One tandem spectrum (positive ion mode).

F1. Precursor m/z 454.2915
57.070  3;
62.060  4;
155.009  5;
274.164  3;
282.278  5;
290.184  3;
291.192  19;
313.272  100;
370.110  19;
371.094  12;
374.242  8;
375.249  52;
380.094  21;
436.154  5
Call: Level 3: LPE 16:0 | C21H44NO7P | [M+H]+. RT 9.2 min.
Peak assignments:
  155.009 C3H8O5P+
  282.278 C18H36NO+
  313.272 C19H37O3+
  374.242 C19H37NO4P+ loss of C2H8O3

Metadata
Source given for the study: environmental samples
Mass spectrometer: LTQ Orbitrap Elite
This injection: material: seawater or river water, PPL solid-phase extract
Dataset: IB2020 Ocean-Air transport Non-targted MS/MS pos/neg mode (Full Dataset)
